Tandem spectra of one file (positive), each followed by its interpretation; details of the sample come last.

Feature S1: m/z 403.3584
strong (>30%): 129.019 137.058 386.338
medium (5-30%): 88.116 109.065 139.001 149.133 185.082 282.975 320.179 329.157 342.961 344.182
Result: Unknown. Retention time: 299 s.

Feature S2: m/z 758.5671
strong (>30%): 758.563
medium (5-30%): 184.073 [C5H15NO4P+] 698.529 [C40H75O7P+•]
weak (<5%): 515.471 638.451 639.449 639.466 675.540 697.531 700.491 [C38H71NO8P+] 706.513 728.477 740.501
Result: Lipid: PC 34:2 (C42H80NO8P, [M+H]+). Retention time: 304 s.

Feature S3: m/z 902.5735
strong (>30%): 625.518
medium (5-30%): 339.289 [C21H39O3+] 885.542 902.573 [C47H85NO13P+ precursor]
Result: Likely formula C47H81O13P ([M+NH4]+, ion C47H85NO13P+). Class: Glycerophospholipids. Retention time: 325 s.

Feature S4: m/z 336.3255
strong (>30%): 319.299 [C22H39O+] 336.326 [C22H42NO+ precursor]
medium (5-30%): 55.057 67.057 69.072 95.088 123.111 301.290 [C22H37+]
weak (<5%): 59.059 81.075 93.075 109.101 [C8H13+] 119.086 [C9H11+] 125.094 151.146 198.184 226.215 235.157 240.218 254.245 294.230 301.171
Result: Ion formula C22H42NO+; adduct and structure open. Retention time: 229 s.

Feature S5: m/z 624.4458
strong (>30%): 165.091 [C10H13O2+] 431.388 [C29H51O2+] 624.447 [C35H62NO8+ precursor]
medium (5-30%): 607.421 [C35H59O8+]
Result: Likely formula C35H58O8 ([M+NH4]+, ion C35H62NO8+). Class: Prenol lipids. Retention time: 190 s.
Possible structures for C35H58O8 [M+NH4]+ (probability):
Cc1c(C)c2c(c(C)c1OC1OC(C(=O)O)C(O)C(O)C1O)CCC(C)(CCCC(C)CCCC(C)CCCC(C)C)O2 (in silico): 23%
none of these: 77%

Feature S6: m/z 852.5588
strong (>30%): 575.504 [C37H67O4+]
medium (5-30%): 835.535 [C43H80O13P+] 852.559 [C43H83NO13P+ precursor]
weak (<5%): 184.073
Result: [M+NH4]+ of PI 34:2, C43H79O13P (rule-based lipid annotation). Only the total of carbons and double bonds is known. Retention time: 317 s.

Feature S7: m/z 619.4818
strong (>30%): 619.482 [C33H68N2O6P+ precursor]
medium (5-30%): 184.073 [C5H15NO4P+]
weak (<5%): 86.098 125.001 143.148 339.249 559.269 601.456 601.478
Result: Fragments are those of a sphingomyelin. Mass fits SM 28:1;O2, C33H67N2O6P, as [M+H]+. Retention time: 213 s.

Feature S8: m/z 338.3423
strong (>30%): 338.343 [C22H44NO+ precursor]
medium (5-30%): 303.305 [C22H39+] 321.315 [C22H41O+]
weak (<5%): 55.057 57.072 69.072 71.088 81.071 [C6H9+] 83.087 [C6H11+] 93.071 [C7H9+] 95.086 [C7H11+] 97.066 [C6H9O+] 97.102 [C7H13+] 100.076 [C5H10NO+] 107.086 [C8H11+] 109.100 111.081 [C7H11O+] 111.118 [C8H15+] 114.091 [C6H12NO+] 121.102 [C9H13+] 123.117 [C9H15+] 125.097 [C8H13O+] 128.107 [C7H14NO+] 135.118 [C10H15+] 139.110 142.123 [C8H16NO+] 149.132 [C11H17+] 163.149 [C12H19+] 170.154 [C10H20NO+] 177.163 191.178 212.203 [C13H26NO+] 226.216 [C14H28NO+] 240.232 [C15H30NO+] 268.261 282.279 [C18H36NO+]
Result: Ion formula C22H44NO+; adduct and structure open. Class: Fatty Acyls. Retention time: 266 s.

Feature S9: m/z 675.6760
strong (>30%): 338.342 [C22H44NO+] 675.675 [C44H87N2O2+ precursor]
medium (5-30%): 184.072 303.305 [C22H39+] 321.315 [C22H41O+]
weak (<5%): 185.076
Result: Ion formula C44H87N2O2+; adduct and structure open. Class: Fatty Acyls. Retention time: 267 s.

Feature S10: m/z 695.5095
strong (>30%): 636.436 [C34H64NNaO6P+] 695.510 [C37H73N2NaO6P+ precursor]
medium (5-30%): 512.443 [C32H59NNaO2+]
weak (<5%): 146.980 580.528 580.554
Result: Lipid SM 32:2;O2 (C37H73N2O6P, [M+Na]+); chains and positions are not fixed. Retention time: 267 s.

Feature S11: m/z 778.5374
strong (>30%): 778.539 [C44H77NO8P+ precursor]
medium (5-30%): 184.073 [C5H15NO4P+]
weak (<5%): 125.001 223.064 267.000 267.999 268.999 281.051 282.054 283.050 297.084 341.018 342.021 343.018 355.070 356.073 357.068 371.103 372.103 373.101 429.092 430.090 431.089 445.121 446.122 447.119 504.108 505.103 521.135 743.193
Result: phosphatidylcholine; PC 36:6; C44H76NO8P; [M+H]+. Retention time: 326 s.

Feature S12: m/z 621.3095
strong (>30%): 621.310 [C33H51O7P2+ precursor]
medium (5-30%): 223.053 [C11H12O3P+] 335.176 453.125 [C21H27O7P2+] 509.187 [C25H35O7P2+] 565.248 [C29H43O7P2+]
weak (<5%): 213.164 215.141 241.060 271.207 [C19H27O+] 279.115 297.127 397.061 [C17H19O7P2+] 433.158 [C19H31O7P2+] 522.384 561.347
Result: Likely formula C33H50O7P2 ([M+H]+, ion C33H51O7P2+). Class: Benzene and substituted derivatives. Retention time: 282 s.
Possible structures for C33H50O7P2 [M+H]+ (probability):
CC(C)(C)c1ccc(OP2OCC3(CO2)COP(=O)(Oc2ccc(C(C)(C)C)cc2C(C)(C)C)OC3)c(C(C)(C)C)c1: 30%
CC(C)(C)c1ccc(OP2(=O)OCC3(CO2)COP(=O)(c2ccc(C(C)(C)C)cc2C(C)(C)C)OC3)c(C(C)(C)C)c1 (in silico): 4%
none of these: 66%

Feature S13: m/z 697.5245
strong (>30%): 638.453 [C34H66NNaO6P+] 697.526 [C37H75N2NaO6P+ precursor]
medium (5-30%): 514.461
weak (<5%): 146.982 474.469
Result: Lipid SM 32:1;O2 (C37H75N2O6P, [M+Na]+); chains and positions are not fixed. Retention time: 302 s.

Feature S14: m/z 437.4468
strong (>30%): 100.112 [C6H14N+] 437.448 [C28H57N2O+ precursor]
medium (5-30%): 83.087 [C6H11+] 377.290
weak (<5%): 55.058 149.021
Result: Likely formula C28H56N2O ([M+H]+, ion C28H57N2O+). Retention time: 266 s.

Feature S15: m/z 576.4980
strong (>30%): 279.232 [C18H31O2+] 559.472 [C36H63O4+] 576.498 [C36H66NO4+ precursor]
medium (5-30%): 541.461 [C36H61O3+]
weak (<5%): 95.087 123.117 137.135 261.220 447.345 523.457
Result: Likely formula C36H62O4 ([M+NH4]+, ion C36H66NO4+). Class: Fatty Acyls. Retention time: 239 s.

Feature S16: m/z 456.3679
strong (>30%): 333.315 [C23H41O+] 351.326 [C23H43O2+] 439.342 [C26H47O5+] 456.368 [C26H50NO5+ precursor]
medium (5-30%): 315.304 [C23H39+] 317.320 [C23H41+] 335.332 [C23H43O+] 361.310 [C24H41O2+] 379.319 395.353 [C25H47O3+] 421.332 [C26H45O4+]
weak (<5%): 127.076 149.132 189.162 343.298 377.340 397.328
Result: Likely formula C26H46O5 ([M+NH4]+, ion C26H50NO5+). Class: Fatty Acyls. Retention time: 235 s.
Possible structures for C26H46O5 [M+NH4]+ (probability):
CCCCCCCCCCCCCCCCCC=C1CC(CO)(COC(C)=O)OC1=O: 46%
none of these: 54%

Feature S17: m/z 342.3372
strong (>30%): 325.311 [C21H41O2+] 342.338 [C21H44NO2+ precursor]
medium (5-30%): 57.072 139.113 [C9H15O+] 149.134 [C11H17+] 153.127 [C10H17O+] 163.146 185.154 [C11H21O2+] 213.183 227.198 241.216 [C15H29O2+] 255.233 [C16H31O2+] 269.249 [C17H33O2+] 289.288 [C21H37+] 307.298
weak (<5%): 69.073 71.089 81.072 83.086 85.102 97.103 111.081 115.078 125.096 129.090 135.116 157.123 [C9H17O2+] 171.137 177.166 181.159 [C12H21O+] 191.180 195.173 199.168 209.188 219.214 237.220
Result: Ion formula C21H44NO2+; adduct and structure open. Retention time: 240 s.
Possible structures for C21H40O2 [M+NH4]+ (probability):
10-[(1R,2S)-2-octylcyclopropyl]decanoic acid, CCCCCCCCC1CC1CCCCCCCCCC(=O)O: 10%
none of these: 90%

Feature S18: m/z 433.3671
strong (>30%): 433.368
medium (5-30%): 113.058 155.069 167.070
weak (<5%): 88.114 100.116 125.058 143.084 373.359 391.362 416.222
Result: No annotation. Retention time: 281 s.

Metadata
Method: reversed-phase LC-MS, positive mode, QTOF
Run type: pooled QC
Data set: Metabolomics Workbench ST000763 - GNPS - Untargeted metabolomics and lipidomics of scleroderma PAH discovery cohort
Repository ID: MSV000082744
